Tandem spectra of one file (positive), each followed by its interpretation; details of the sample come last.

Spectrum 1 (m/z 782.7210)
509.4575:100[C32H61O4+] 537.4888:79[C34H65O4+] 523.4730:68[C33H63O4+] 551.5045:19[C35H67O4+] 184.0738:19 95.0855:19[C7H11+] 495.4426:17[C31H59O4+] 109.1013:16[C8H13+] 146.9822:14 123.1171:11[C9H15+] 239.2376:11[C16H31O+] 211.2063:10[C14H27O+] 599.5024:10 97.1012:8[C7H13+] 510.4604:7 565.5203:7[C36H69O4+] 577.5201:6 137.1329:6[C10H17+]
Result: [M+NH4]+ of TG 45:0, C48H92O6 (rule-based lipid annotation). Sum composition; the individual chains are not resolved. RT 4194 s.

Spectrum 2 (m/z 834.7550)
184.0735:100 535.4725:51[C34H63O4+] 549.4882:40[C35H65O4+] 563.5042:28[C36H67O4+] 589.5199:27[C38H69O4+] 185.0773:17 575.5046:14[C37H67O4+] 561.4869:13[C36H65O4+] 95.0855:13[C7H11+] 265.2532:8[C18H33O+] 135.1169:8[C10H15+] 121.1012:7[C9H13+] 109.1011:7[C8H13+] 186.0784:6 123.1168:5[C9H15+] 97.1011:5[C7H13+] 111.1172:4[C8H15+] 603.5357:4[C39H71O4+]
Result: Level 3: TG 49:2 | C52H96O6 | [M+NH4]+. RT 4199 s.

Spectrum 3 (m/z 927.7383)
927.7433:100[C59H100NaO6+ precursor] 671.5026:16[C43H68NaO4+] 645.4869:16 577.5199:14 599.5018:13[C37H68NaO4+] 351.2303:8[C22H32NaO2+] 623.5049:7[C41H67O4+] 649.5206:6[C43H69O4+] 672.5066:6 646.4898:5 578.5239:4 600.5054:3 650.5244:2 624.5074:2 95.0855:2[C7H11+] 265.2532:1[C18H33O+] 109.1013:1[C8H13+] 352.2332:1
Result: Best ion formula, uncertain: C59H100NaO6+. RT 4207 s.

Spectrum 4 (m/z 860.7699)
184.0736:100 561.4888:65[C36H65O4+] 575.5044:47[C37H67O4+] 562.4920:45 589.5199:44[C38H69O4+] 590.5236:35 576.5079:33 185.0772:21 95.0855:20[C7H11+] 135.1171:17[C10H15+] 121.1013:17[C9H13+] 109.1012:14[C8H13+] 265.2530:14[C18H33O+] 563.5040:13[C36H67O4+] 251.2373:10[C17H31O+] 97.1012:10[C7H13+] 123.1170:10[C9H15+] 603.5350:9[C39H71O4+]
Result: triacylglycerol; TG 51:3; C54H98O6; [M+NH4]+. RT 4208 s.

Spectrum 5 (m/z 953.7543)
953.7530:100[C61H102NaO6+ precursor] 671.5024:81 603.5355:52 649.5202:42 95.0854:41[C7H11+] 121.1013:29[C9H13+] 135.1170:28[C10H15+] 265.2529:27[C18H33O+] 109.1012:27[C8H13+] 351.2303:25[C22H32NaO2+] 672.5060:24 625.5172:24[C39H70NaO4+] 93.0697:20[C7H9+] 97.1011:19[C7H13+] 91.0541:17[C7H7+] 107.0855:16[C8H11+] 149.1328:14[C11H17+] 131.0857:14[C10H11+]
Result: Best ion formula, uncertain: C61H102NaO6+. RT 4215 s.

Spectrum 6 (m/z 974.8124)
119.0857:100[C9H11+] 91.0540:93[C7H7+] 95.0854:92[C7H11+] 627.5352:89[C41H71O4+] 203.1799:86[C15H23+] 625.5208:85[C41H69O4+] 105.0699:83[C8H9+] 131.0856:82[C10H11+] 629.5504:81[C41H73O4+] 133.1015:80[C10H13+] 121.1013:79[C9H13+] 653.5496:76[C43H73O4+] 93.0697:65[C7H9+] 109.1012:64[C8H13+] 117.0700:58[C9H9+] 135.1170:55[C10H15+] 147.1171:51[C11H15+] 145.1012:49[C11H13+]
Result: [M+NH4]+ of TG 60:9, C63H104O6 (rule-based lipid annotation). Only the total of carbons and double bonds is known. RT 4216 s.

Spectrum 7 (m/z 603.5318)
95.0855:100[C7H11+] 603.5359:88[C39H71O4+ precursor] 121.1014:72[C9H13+] 135.1171:71[C10H15+] 109.1013:70[C8H13+] 97.1012:58[C7H13+] 265.2532:51[C18H33O+] 149.1328:38[C11H17+] 247.2427:28[C18H31+] 123.1170:26[C9H15+] 111.1170:26[C8H15+] 107.0856:23[C8H11+] 93.0698:22[C7H9+] 163.1485:15[C12H19+] 137.1328:11[C10H17+] 151.1486:11[C11H19+] 165.1641:11[C12H21+] 153.1277:7[C10H17O+]
Result: The ion is C39H71O4+. Likely class: Glycerolipids. RT 4227 s.

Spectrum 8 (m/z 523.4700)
523.4722:100[C33H63O4+ precursor] 95.0854:62[C7H11+] 109.1012:45[C8H13+] 123.1169:25[C9H15+] 211.2060:22[C14H27O+] 97.1011:16[C7H13+] 239.2373:13[C16H31O+] 137.1326:13[C10H17+] 111.1168:11[C8H15+] 151.1484:4[C11H19+] 193.1954:4[C14H25+] 221.2266:3[C16H29+] 125.1327:2 165.1642:2 99.0803:1
Result: The ion is C33H63O4+. RT 4230 s.

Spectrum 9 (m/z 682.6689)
297.2789:100[C19H37O2+] 423.4204:86[C28H55O2+] 269.2479:68[C17H33O2+] 451.4514:61[C30H59O2+] 283.2641:30[C18H35O2+] 311.2951:29[C20H39O2+] 243.2322:25[C15H31O2+] 369.3735:23[C24H49O2+] 437.4364:22[C29H57O2+] 325.3098:20[C21H41O2+] 395.3889:20[C26H51O2+] 409.4032:19[C27H53O2+] 215.2011:17[C13H27O2+] 397.4030:14 353.3415:13[C23H45O2+] 241.2169:13[C15H29O2+] 381.3722:12[C25H49O2+] 367.3589:10[C24H47O2+]
Result: Likely formula C43H84O4 ([M+NH4]+, ion C43H88NO4+). RT 4233 s.

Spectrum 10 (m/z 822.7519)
549.4883:100[C35H65O4+] 551.5037:45[C35H67O4+] 577.5193:40[C37H69O4+] 523.4725:40[C33H63O4+] 239.2374:12[C16H31O+] 95.0854:11[C7H11+] 109.1011:10[C8H13+] 521.4572:8[C33H61O4+] 123.1170:7[C9H15+] 313.2740:7[C19H37O3+] 97.1011:5[C7H13+] 211.2059:5[C14H27O+] 121.1013:5[C9H13+] 265.2531:5[C18H33O+] 135.1170:5[C10H15+] 237.2218:5[C16H29O+] 137.1328:4[C10H17+] 111.1167:3
Result: Level 3: TG 48:1 | C51H96O6 | [M+NH4]+. Sum composition; the individual chains are not resolved. RT 4237 s.

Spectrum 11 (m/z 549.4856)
549.4882:100[C35H65O4+ precursor] 95.0854:59[C7H11+] 109.1012:39[C8H13+] 121.1013:30[C9H13+] 135.1170:28[C10H15+] 123.1169:25[C9H15+] 97.1011:25[C7H13+] 137.1326:15[C10H17+] 149.1327:15[C11H17+] 237.2216:13[C16H29O+] 111.1168:13[C8H15+] 219.2110:11[C16H27+] 239.2371:10[C16H31O+] 211.2061:8[C14H27O+] 265.2529:8[C18H33O+] 107.0855:8[C8H11+] 93.0697:7[C7H9+] 151.1484:6[C11H19+]
Result: The ion is C35H65O4+. Likely class: Glycerolipids. RT 4238 s.

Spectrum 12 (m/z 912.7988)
95.0855:100[C7H11+] 109.1012:66[C8H13+] 91.0541:48[C7H7+] 119.0857:44[C9H11+] 131.0858:43[C10H11+] 121.1014:43[C9H13+] 133.1015:39[C10H13+] 105.0699:37[C8H9+] 93.0698:36[C7H9+] 145.1015:34[C11H13+] 135.1171:32[C10H15+] 123.1170:31[C9H15+] 97.1011:31[C7H13+] 117.0700:28[C9H9+] 107.0856:26[C8H11+] 159.1172:25[C12H15+] 203.1800:24[C15H23+] 565.5200:23[C36H69O4+]
Result: Level 3: TG 55:5 | C58H102O6 | [M+NH4]+. Sum composition; the individual chains are not resolved. RT 4242 s.

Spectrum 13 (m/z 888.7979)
589.5197:100[C38H69O4+] 590.5235:85 603.5353:44[C39H71O4+] 604.5393:40 265.2528:23[C18H33O+] 95.0854:22[C7H11+] 135.1170:17[C10H15+] 109.1012:16[C8H13+] 121.1013:15[C9H13+] 97.1011:10[C7H13+] 251.2371:10[C17H31O+] 149.1328:9[C11H17+] 575.5040:9[C37H67O4+] 618.5544:8 576.5080:8 617.5518:8[C40H73O4+] 123.1170:7[C9H15+] 111.1168:7[C8H15+]
Result: [M+NH4]+ of TG 53:3, C56H102O6 (rule-based lipid annotation). RT 4249 s.

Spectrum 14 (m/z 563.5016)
95.0854:100[C7H11+] 109.1012:61[C8H13+] 121.1014:41[C9H13+] 97.1011:37[C7H13+] 135.1171:34[C10H15+] 123.1170:26[C9H15+] 93.0698:17[C7H9+] 149.1328:16[C11H17+] 111.1169:15[C8H15+] 107.0855:14[C8H11+] 137.1327:13[C10H17+] 563.5036:11[C36H67O4+ precursor] 151.1485:7[C11H19+] 163.1484:6[C12H19+] 251.2373:5[C17H31O+] 233.2270:5[C17H29+] 111.0806:5[C7H11O+] 139.1120:4[C9H15O+]
Result: The ion is C36H67O4+. Likely class: Glycerolipids. RT 4250 s.

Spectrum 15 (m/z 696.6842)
311.2948:100[C20H39O2+] 283.2633:65[C18H35O2+] 423.4206:40[C28H55O2+] 257.2480:38[C16H33O2+] 229.2165:28[C14H29O2+] 451.4512:27[C30H59O2+] 369.3718:25 297.2773:22 95.0853:21[C7H11+] 397.4056:19[C26H53O2+] 109.1011:19[C8H13+] 123.1168:16[C9H15+] 97.1012:14[C7H13+] 243.2313:14[C15H31O2+] 339.3271:12[C22H43O2+] 395.3864:10 437.4376:10[C29H57O2+] 285.2808:10
Result: Likely formula C44H86O4 ([M+NH4]+, ion C44H90NO4+). RT 4259 s.

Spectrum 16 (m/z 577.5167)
577.5194:100[C37H69O4+ precursor] 95.0854:33[C7H11+] 109.1012:24[C8H13+] 265.2529:16[C18H33O+] 97.1011:15[C7H13+] 135.1170:14[C10H15+] 123.1169:13[C9H15+] 121.1013:13[C9H13+] 239.2372:11[C16H31O+] 247.2423:8[C18H31+] 149.1327:8[C11H17+] 111.1169:7[C8H15+] 137.1327:6[C10H17+] 151.1484:4[C11H19+] 107.0855:4[C8H11+] 93.0697:3[C7H9+] 163.1484:3[C12H19+] 165.1640:3[C12H21+]
Result: The ion is C37H69O4+. RT 4275 s.

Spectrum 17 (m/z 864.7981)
591.5344:100[C38H71O4+] 565.5205:83[C36H69O4+] 577.5203:73[C37H69O4+] 311.2380:57[C22H31O+] 109.1013:16[C8H13+] 563.5110:16 95.0856:16[C7H11+] 239.2377:13[C16H31O+] 551.5035:11[C35H67O4+] 97.1011:10[C7H13+] 683.2548:8 509.4783:8 605.5411:8 265.2526:8[C18H33O+] 231.1851:8 545.7679:7 694.9297:7 142.8433:7
Result: [M+NH4]+ of TG 51:1, C54H102O6 (rule-based lipid annotation). RT 4286 s.

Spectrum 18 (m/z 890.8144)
591.5345:100[C38H71O4+] 603.5361:38[C39H71O4+] 311.2391:37 577.5197:23[C37H69O4+] 95.0853:17[C7H11+] 97.1015:15[C7H13+] 617.5489:14 109.1008:14[C8H13+] 265.2541:13[C18H33O+] 121.1019:9[C9H13+] 128.9316:9 223.1430:9 800.0537:8 618.6186:8[C41H80NO2+] 355.3115:8 101.0320:7 423.8015:7 270.8722:7
Result: Level 3: TG 53:2 | C56H104O6 | [M+NH4]+. Only the total of carbons and double bonds is known. RT 4287 s.

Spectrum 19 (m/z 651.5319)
651.5355:100[C43H71O4+ precursor] 95.0854:88[C7H11+] 121.1014:67[C9H13+] 131.0858:61[C10H11+] 135.1171:57[C10H15+] 91.0541:53[C7H7+] 109.1012:52[C8H13+] 93.0697:50[C7H9+] 119.0857:45[C9H11+] 107.0855:40[C8H11+] 145.1015:38[C11H13+] 105.0699:38[C8H9+] 117.0700:37[C9H9+] 97.1011:36[C7H13+] 159.1172:28[C12H15+] 133.1014:26[C10H13+] 265.2531:26[C18H33O+] 149.1328:24[C11H17+]
Result: The ion is C43H71O4+. Likely class: Glycerolipids. RT 4291 s.

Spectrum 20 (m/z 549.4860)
549.4882:100[C35H65O4+ precursor] 95.0854:67[C7H11+] 109.1012:42[C8H13+] 135.1171:28[C10H15+] 123.1169:28[C9H15+] 97.1011:28[C7H13+] 121.1013:27[C9H13+] 137.1327:17[C10H17+] 149.1328:14[C11H17+] 111.1168:14[C8H15+] 237.2215:13[C16H29O+] 265.2529:11[C18H33O+] 211.2062:10[C14H27O+] 93.0698:9[C7H9+] 107.0855:8[C8H11+] 239.2374:8[C16H31O+] 219.2115:8[C16H27+] 151.1483:7[C11H19+]
Result: The ion is C35H65O4+. Likely class: Glycerolipids. RT 4301 s.

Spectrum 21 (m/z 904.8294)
605.5518:100[C39H73O4+] 577.5200:40[C37H69O4+] 603.5355:34[C39H71O4+] 631.5665:31[C41H75O4+] 265.2537:15[C18H33O+] 95.0854:14[C7H11+] 109.1013:11[C8H13+] 247.2423:7[C18H31+] 123.1170:6[C9H15+] 121.1016:6[C9H13+] 97.1011:6[C7H13+] 293.2850:4[C20H37O+] 135.1172:4[C10H15+] 111.1173:3 149.1330:3 137.1329:3 548.2431:2 131.0324:2
Result: [M+NH4]+ of TG 54:2, C57H106O6 (rule-based lipid annotation). Only the total of carbons and double bonds is known. RT 4308 s.

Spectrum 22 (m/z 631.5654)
95.0855:100[C7H11+] 109.1012:68[C8H13+] 97.1011:60[C7H13+] 121.1014:57[C9H13+] 135.1171:55[C10H15+] 123.1170:30[C9H15+] 149.1328:27[C11H17+] 111.1170:25[C8H15+] 107.0856:24[C8H11+] 93.0698:23[C7H9+] 631.5670:20[C41H75O4+ precursor] 163.1485:12[C12H19+] 293.2845:11[C20H37O+] 265.2531:11[C18H33O+] 137.1328:10[C10H17+] 247.2429:9[C18H31+] 275.2741:7[C20H35+] 151.1486:7[C11H19+]
Result: The ion is C41H75O4+. Likely class: Glycerolipids. RT 4313 s.

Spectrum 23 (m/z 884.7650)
884.7760:100[C56H102NO6+ precursor] 577.5198:15[C37H69O4+] 599.5020:15 627.5334:13[C41H71O4+] 605.5518:12[C39H73O4+] 579.5354:12[C37H71O4+] 601.5179:10[C39H69O4+] 578.5236:7 600.5052:7 184.0736:7 628.5364:7 606.5543:6 580.5396:5 602.5215:5 95.0854:2[C7H11+] 265.2527:2[C18H33O+] 109.1012:2[C8H13+] 239.2371:1[C16H31O+]
Result: [M+NH4]+ of TG 53:5, C56H98O6 (rule-based lipid annotation). RT 4320 s.

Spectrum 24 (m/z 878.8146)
577.5199:100[C37H69O4+] 579.5355:93[C37H71O4+] 605.5518:90[C39H73O4+] 95.0855:17[C7H11+] 109.1012:14[C8H13+] 265.2530:13[C18H33O+] 239.2374:10[C16H31O+] 97.1012:8[C7H13+] 607.5672:8[C39H75O4+] 123.1170:7[C9H15+] 267.2689:7[C18H35O+] 551.5040:6[C35H67O4+] 135.1171:6[C10H15+] 341.3049:6[C21H41O3+] 111.1169:5[C8H15+] 121.1014:5[C9H13+] 313.2741:5[C19H37O3+] 247.2426:5[C18H31+]
Result: triacylglycerol; TG 52:1; C55H104O6; [M+NH4]+. RT 4326 s.

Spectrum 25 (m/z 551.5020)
551.5034:100[C35H67O4+ precursor] 95.0854:34[C7H11+] 109.1012:25[C8H13+] 239.2373:24[C16H31O+] 123.1169:15[C9H15+] 97.1011:12[C7H13+] 137.1327:8[C10H17+] 111.1168:5[C8H15+] 495.2662:4 221.2270:3[C16H29+] 125.1326:3[C9H17+] 151.1485:3[C11H19+] 165.1644:2[C12H21+] 439.2064:2 139.1487:1 211.2055:1 135.1169:1 121.1015:1
Result: The ion is C35H67O4+. Likely class: Glycerolipids. RT 4330 s.

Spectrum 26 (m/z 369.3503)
369.3524:100[C27H45+ precursor] 147.1171:18[C11H15+] 161.1328:16[C12H17+] 135.1171:12[C10H15+] 109.1012:8[C8H13+] 175.1485:8[C13H19+] 243.2113:8[C18H27+] 95.0855:7[C7H11+] 259.2424:7[C19H31+] 215.1797:7[C16H23+] 149.1328:6[C11H17+] 189.1643:6[C14H21+] 203.1799:5[C15H23+] 257.2270:5[C19H29+] 287.2738:5[C21H35+ (loss of C6H10)] 233.2271:4[C17H29+] 123.1170:4[C9H15+] 121.1014:4[C9H13+]
Result: The ion is C27H45+. Likely class: Steroids and steroid derivatives. RT 4331 s.

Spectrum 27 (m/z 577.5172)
577.5193:100[C37H69O4+ precursor] 95.0854:37[C7H11+] 109.1012:27[C8H13+] 97.1011:17[C7H13+] 265.2529:17[C18H33O+] 135.1170:15[C10H15+] 121.1013:14[C9H13+] 123.1169:14[C9H15+] 239.2372:12[C16H31O+] 111.1169:9[C8H15+] 149.1328:8[C11H17+] 247.2425:8[C18H31+] 137.1326:7[C10H17+] 151.1484:5[C11H19+] 107.0854:4[C8H11+] 165.1640:4[C12H21+] 93.0696:4[C7H9+] 163.1483:3[C12H19+]
Result: The ion is C37H69O4+. Likely class: Glycerolipids. RT 4338 s.

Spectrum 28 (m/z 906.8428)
605.5516:100[C39H73O4+] 95.0854:77[C7H11+] 109.1012:56[C8H13+] 607.5667:42[C39H75O4+] 97.1011:38[C7H13+] 123.1170:29[C9H15+] 633.5833:29[C41H77O4+] 111.1169:21[C8H15+] 135.1171:19[C10H15+] 121.1014:19[C9H13+] 579.5352:19[C37H71O4+] 265.2531:17[C18H33O+] 137.1328:12[C10H17+] 267.2686:12[C18H35O+] 149.1329:10[C11H17+] 577.5208:9[C37H69O4+] 341.3050:9[C21H41O3+] 239.2372:8[C16H31O+]
Result: [M+NH4]+ of TG 54:1, C57H108O6 (rule-based lipid annotation). Only the total of carbons and double bonds is known. RT 4346 s.

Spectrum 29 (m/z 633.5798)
633.5833:100[C41H77O4+ precursor] 95.0855:54[C7H11+] 109.1013:41[C8H13+] 97.1012:32[C7H13+] 123.1171:22[C9H15+] 121.1015:19[C9H13+] 135.1172:18[C10H15+] 111.1170:18[C8H15+] 137.1329:10[C10H17+] 149.1330:10[C11H17+] 265.2533:10[C18H33O+] 293.2849:7[C20H37O+] 93.0698:6[C7H9+] 151.1486:6[C11H19+] 247.2427:5[C18H31+] 107.0857:5[C8H11+] 321.3159:5[C22H41O+] 163.1487:4[C12H19+]
Result: Best ion formula, uncertain: C41H77O4+. RT 4352 s.

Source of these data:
Species: Homo sapiens
Acquired on: LTQ Orbitrap Velos
Study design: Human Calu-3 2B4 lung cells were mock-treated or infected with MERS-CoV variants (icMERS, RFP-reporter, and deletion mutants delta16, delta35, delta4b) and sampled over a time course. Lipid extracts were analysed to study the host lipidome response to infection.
Method: lipidomics, positive mode
Time: 12 hours
Material: Calu-3 2B4 cells
Treatment: MERS-CoV delta4b mutant infection
Project: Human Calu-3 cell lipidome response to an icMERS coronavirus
